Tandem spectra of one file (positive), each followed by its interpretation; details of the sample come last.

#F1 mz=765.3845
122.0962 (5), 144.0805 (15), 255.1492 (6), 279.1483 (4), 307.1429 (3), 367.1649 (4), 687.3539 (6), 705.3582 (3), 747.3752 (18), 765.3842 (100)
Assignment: Ion C44H53N4O8+, likely [M+H]+ of C44H52N4O8; structure open. Estimated probability 0.96. Eluted at 6.6 min.
Assigned peaks: 122.0962 C8H12N+ | 144.0805 C10H10N+ | 255.1492 C16H19N2O+ | 279.1483 C18H19N2O+ | 307.1429 C19H19N2O2+ | 367.1649 C21H23N2O4+ | 687.3539 C42H47N4O5+ loss of C2H6O3 | 747.3752 C44H51N4O7+ loss of H2O | 765.3842 C44H53N4O8+ precursor
Possible structures for C44H52N4O8 [M+H]+ (probability): CCC1=CN(C=O)CCc2c([nH]c3ccccc23)C(C(=O)OC)(c2cc3c(cc2OC)N(C)C2C(O)(C(=O)OC)CC4(CC)C=CCN5CCC32C54)CC(=O)C1 (in silico) (9%) | CCC12C=CCN3CCC4(c5cc(C6(C(=O)OC)CC7C=C(C)CN(Cc8c6[nH]c6ccccc86)C7)c(OC)cc5N(C)C4C(O)(C(=O)OC)C1OC(C)=O)C32 (5%) | none of these (86%)

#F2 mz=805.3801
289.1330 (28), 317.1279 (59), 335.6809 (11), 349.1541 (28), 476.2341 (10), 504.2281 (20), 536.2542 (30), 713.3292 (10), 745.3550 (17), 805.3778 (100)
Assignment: Ion C46H53N4O9+, likely [M+H]+ of C46H52N4O9; structure open. Estimated probability 0.92. Eluted at 6.6 min.
Assigned peaks: 289.1330 C19H17N2O+ | 317.1279 C20H17N2O2+ | 349.1541 C21H21N2O3+ | 476.2341 C31H30N3O2+ | 504.2281 C32H30N3O3+ | 536.2542 C33H34N3O4+ | 713.3292 C40H47N3O9+• | 805.3778 C46H53N4O9+ precursor

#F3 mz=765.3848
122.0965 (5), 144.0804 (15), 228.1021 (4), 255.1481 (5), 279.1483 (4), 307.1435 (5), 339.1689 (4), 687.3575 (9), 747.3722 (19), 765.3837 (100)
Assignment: Ion C44H53N4O8+, likely [M+H]+ of C44H52N4O8; structure open. Estimated probability 0.98. Eluted at 6.6 min.
Assigned peaks: 122.0965 C8H12N+ | 144.0804 C10H10N+ | 228.1021 C14H14NO2+ | 255.1481 C16H19N2O+ | 279.1483 C18H19N2O+ | 307.1435 C19H19N2O2+ | 339.1689 C20H23N2O3+ | 687.3575 C42H47N4O5+ loss of C2H6O3 | 747.3722 C44H51N4O7+ loss of H2O | 765.3837 C44H53N4O8+ precursor
Possible structures for C44H52N4O8 [M+H]+ (probability): CCC1=CN(C=O)CCc2c([nH]c3ccccc23)C(C(=O)OC)(c2cc3c(cc2OC)N(C)C2C(O)(C(=O)OC)CC4(CC)C=CCN5CCC32C54)CC(=O)C1 (in silico) (9%) | CCC12C=CCN3CCC4(c5cc(C6(C(=O)OC)CC7C=C(C)CN(Cc8c6[nH]c6ccccc86)C7)c(OC)cc5N(C)C4C(O)(C(=O)OC)C1OC(C)=O)C32 (5%) | none of these (86%)

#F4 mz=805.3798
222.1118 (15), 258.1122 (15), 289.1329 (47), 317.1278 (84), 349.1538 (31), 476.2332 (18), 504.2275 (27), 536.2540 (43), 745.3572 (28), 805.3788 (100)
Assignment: Ion C46H53N4O9+, likely [M+H]+ of C46H52N4O9; structure open. Class: Vinca alkaloids. Estimated probability 0.92. Eluted at 6.6 min.
Assigned peaks: 222.1118 C12H16NO3+ | 258.1122 C15H16NO3+ | 289.1329 C19H17N2O+ | 317.1278 C20H17N2O2+ | 349.1538 C21H21N2O3+ | 476.2332 C31H30N3O2+ | 504.2275 C32H30N3O3+ | 536.2540 C33H34N3O4+ | 745.3572 C44H49N4O7+ loss of C2H4O2 | 805.3788 C46H53N4O9+ precursor

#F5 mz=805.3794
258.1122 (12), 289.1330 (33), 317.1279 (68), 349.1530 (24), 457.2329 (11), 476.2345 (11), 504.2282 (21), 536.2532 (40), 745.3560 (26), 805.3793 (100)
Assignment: Ion C46H53N4O9+, likely [M+H]+ of C46H52N4O9; structure open. Estimated probability 0.92. Eluted at 6.6 min.
Assigned peaks: 258.1122 C15H16NO3+ | 289.1330 C19H17N2O+ | 317.1279 C20H17N2O2+ | 349.1530 C18H23NO6+• | 457.2329 C25H33N2O6+ | 476.2345 C31H30N3O2+ | 504.2282 C32H30N3O3+ | 536.2532 C33H34N3O4+ | 805.3793 C46H53N4O9+ precursor

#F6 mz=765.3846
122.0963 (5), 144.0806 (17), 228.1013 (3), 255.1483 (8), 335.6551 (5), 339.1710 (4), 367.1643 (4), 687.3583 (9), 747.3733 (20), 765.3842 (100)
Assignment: Ion C44H53N4O8+, likely [M+H]+ of C44H52N4O8; structure open. Estimated probability 0.97. Eluted at 6.6 min.
Assigned peaks: 122.0963 C8H12N+ | 144.0806 C10H10N+ | 228.1013 C14H14NO2+ | 255.1483 C16H19N2O+ | 339.1710 C20H23N2O3+ | 367.1643 C21H23N2O4+ | 687.3583 C42H47N4O5+ loss of C2H6O3 | 747.3733 C44H51N4O7+ loss of H2O | 765.3842 C44H53N4O8+ precursor
Possible structures for C44H52N4O8 [M+H]+ (probability): CCC1=CN(C=O)CCc2c([nH]c3ccccc23)C(C(=O)OC)(c2cc3c(cc2OC)N(C)C2C(O)(C(=O)OC)CC4(CC)C=CCN5CCC32C54)CC(=O)C1 (in silico) (9%) | CCC12C=CCN3CCC4(c5cc(C6(C(=O)OC)CC7C=C(C)CN(Cc8c6[nH]c6ccccc86)C7)c(OC)cc5N(C)C4C(O)(C(=O)OC)C1OC(C)=O)C32 (5%) | none of these (86%)

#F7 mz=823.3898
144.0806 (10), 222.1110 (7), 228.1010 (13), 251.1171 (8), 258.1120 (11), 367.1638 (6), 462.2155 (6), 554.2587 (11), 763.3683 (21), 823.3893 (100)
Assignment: Ion C46H55N4O10+, likely [M+H]+ of C46H54N4O10; structure open. Estimated probability 0.97. Eluted at 6.6 min.
Assigned peaks: 144.0806 C10H10N+ | 251.1171 C16H15N2O+ | 258.1120 C15H16NO3+ | 367.1638 C21H23N2O4+ | 462.2155 C27H30N2O5+• | 763.3683 C44H51N4O8+ loss of C2H4O2 | 823.3893 C46H55N4O10+ precursor
Possible structures for C46H54N4O10 [M+H]+ (probability): CCC1=CN(C=O)CCc2c([nH]c3ccccc23)C(C(=O)OC)(c2cc3c(cc2OC)N(C)C2C(O)(C(=O)OC)C(OC(C)=O)C4(CC)C=CCN5CCC32C54)CC(=O)C1 (11%) | CCC12OC1C1CN(CCc3c([nH]c4ccccc34)C(C(=O)OC)(c3cc4c(cc3OC)N(C)C3C(O)(C(=O)OC)C(OC(C)=O)C5(CC)C=CCN6CCC43C65)C1)C2=O (7%) | CCC12CN3CCc4c([nH]c5ccccc45)C(C(=O)OC)(c4cc5c(cc4OC)N(C)C4C(O)(C(=O)OC)C(OC(C)=O)C6(CC)C=CCN7CCC54C76)CC(C3=O)C1O2 (4%) | none of these (78%)

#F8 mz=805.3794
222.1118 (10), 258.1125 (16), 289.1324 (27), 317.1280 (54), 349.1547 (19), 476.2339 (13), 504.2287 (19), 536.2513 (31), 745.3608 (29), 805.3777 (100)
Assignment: Ion C46H53N4O9+, likely [M+H]+ of C46H52N4O9; structure open. Estimated probability 0.93. Eluted at 6.6 min.
Assigned peaks: 222.1118 C12H16NO3+ | 258.1125 C15H16NO3+ | 289.1324 C19H17N2O+ | 317.1280 C20H17N2O2+ | 349.1547 C21H21N2O3+ | 476.2339 C31H30N3O2+ | 504.2287 C32H30N3O3+ | 536.2513 C30H36N2O7+• | 745.3608 C44H49N4O7+ loss of C2H4O2 | 805.3777 C46H53N4O9+ precursor

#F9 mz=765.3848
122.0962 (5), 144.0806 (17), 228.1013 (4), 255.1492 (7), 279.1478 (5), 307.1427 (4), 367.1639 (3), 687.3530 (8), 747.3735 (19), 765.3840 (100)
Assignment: Ion C44H53N4O8+, likely [M+H]+ of C44H52N4O8; structure open. Estimated probability 0.97. Eluted at 6.6 min.
Assigned peaks: 122.0962 C8H12N+ | 144.0806 C10H10N+ | 228.1013 C14H14NO2+ | 255.1492 C16H19N2O+ | 279.1478 C15H21NO4+• | 307.1427 C16H21NO5+• | 367.1639 C21H23N2O4+ | 687.3530 C42H47N4O5+ loss of C2H6O3 | 747.3735 C44H51N4O7+ loss of H2O | 765.3840 C44H53N4O8+ precursor
Possible structures for C44H52N4O8 [M+H]+ (probability): CCC1=CN(C=O)CCc2c([nH]c3ccccc23)C(C(=O)OC)(c2cc3c(cc2OC)N(C)C2C(O)(C(=O)OC)CC4(CC)C=CCN5CCC32C54)CC(=O)C1 (in silico) (9%) | CCC12C=CCN3CCC4(c5cc(C6(C(=O)OC)CC7C=C(C)CN(Cc8c6[nH]c6ccccc86)C7)c(OC)cc5N(C)C4C(O)(C(=O)OC)C1OC(C)=O)C32 (5%) | none of these (86%)

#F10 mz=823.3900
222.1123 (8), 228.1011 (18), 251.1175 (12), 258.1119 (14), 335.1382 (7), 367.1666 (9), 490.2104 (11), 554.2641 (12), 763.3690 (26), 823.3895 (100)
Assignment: Ion C46H55N4O10+, likely [M+H]+ of C46H54N4O10; structure open. Estimated probability 0.98. Eluted at 6.6 min.
Assigned peaks: 222.1123 C12H16NO3+ | 251.1175 C16H15N2O+ | 258.1119 C15H16NO3+ | 335.1382 C20H19N2O3+ | 367.1666 C21H23N2O4+ | 490.2104 C28H30N2O6+• | 554.2641 C33H36N3O5+ | 763.3690 C44H51N4O8+ loss of C2H4O2 | 823.3895 C46H55N4O10+ precursor
Possible structures for C46H54N4O10 [M+H]+ (probability): CCC1=CN(C=O)CCc2c([nH]c3ccccc23)C(C(=O)OC)(c2cc3c(cc2OC)N(C)C2C(O)(C(=O)OC)C(OC(C)=O)C4(CC)C=CCN5CCC32C54)CC(=O)C1 (11%) | CCC12OC1C1CN(CCc3c([nH]c4ccccc34)C(C(=O)OC)(c3cc4c(cc3OC)N(C)C3C(O)(C(=O)OC)C(OC(C)=O)C5(CC)C=CCN6CCC43C65)C1)C2=O (7%) | CCC12CN3CCc4c([nH]c5ccccc45)C(C(=O)OC)(c4cc5c(cc4OC)N(C)C4C(O)(C(=O)OC)C(OC(C)=O)C6(CC)C=CCN7CCC54C76)CC(C3=O)C1O2 (4%) | none of these (78%)

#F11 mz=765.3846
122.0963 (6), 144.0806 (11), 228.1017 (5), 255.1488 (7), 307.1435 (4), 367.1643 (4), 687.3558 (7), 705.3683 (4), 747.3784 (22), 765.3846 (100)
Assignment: Ion C44H53N4O8+, likely [M+H]+ of C44H52N4O8; structure open. Estimated probability 0.97. Eluted at 6.6 min.
Assigned peaks: 122.0963 C8H12N+ | 144.0806 C10H10N+ | 228.1017 C14H14NO2+ | 255.1488 C16H19N2O+ | 307.1435 C19H19N2O2+ | 367.1643 C21H23N2O4+ | 687.3558 C42H47N4O5+ loss of C2H6O3 | 705.3683 C42H49N4O6+ loss of C2H4O2 | 747.3784 C44H51N4O7+ loss of H2O | 765.3846 C44H53N4O8+ precursor
Possible structures for C44H52N4O8 [M+H]+ (probability): CCC1=CN(C=O)CCc2c([nH]c3ccccc23)C(C(=O)OC)(c2cc3c(cc2OC)N(C)C2C(O)(C(=O)OC)CC4(CC)C=CCN5CCC32C54)CC(=O)C1 (in silico) (9%) | CCC12C=CCN3CCC4(c5cc(C6(C(=O)OC)CC7C=C(C)CN(Cc8c6[nH]c6ccccc86)C7)c(OC)cc5N(C)C4C(O)(C(=O)OC)C1OC(C)=O)C32 (5%) | none of these (86%)

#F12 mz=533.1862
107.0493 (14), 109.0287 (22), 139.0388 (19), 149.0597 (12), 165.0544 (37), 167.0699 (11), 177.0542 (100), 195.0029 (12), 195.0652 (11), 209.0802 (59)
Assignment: Ion formula C23H33O14+; adduct and structure open. Estimated probability 0.97. Eluted at 6.8 min.
Assigned peaks: 107.0493 C7H7O+ | 109.0287 C6H5O2+ | 139.0388 C7H7O3+ | 149.0597 C9H9O2+ | 165.0544 C9H9O3+ | 167.0699 C9H11O3+ | 177.0542 C10H9O3+ | 195.0652 C10H11O4+ | 209.0802 C11H13O4+

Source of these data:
Source: Catharanthus roseus
MS platform: Orbitrap Fusion
Sample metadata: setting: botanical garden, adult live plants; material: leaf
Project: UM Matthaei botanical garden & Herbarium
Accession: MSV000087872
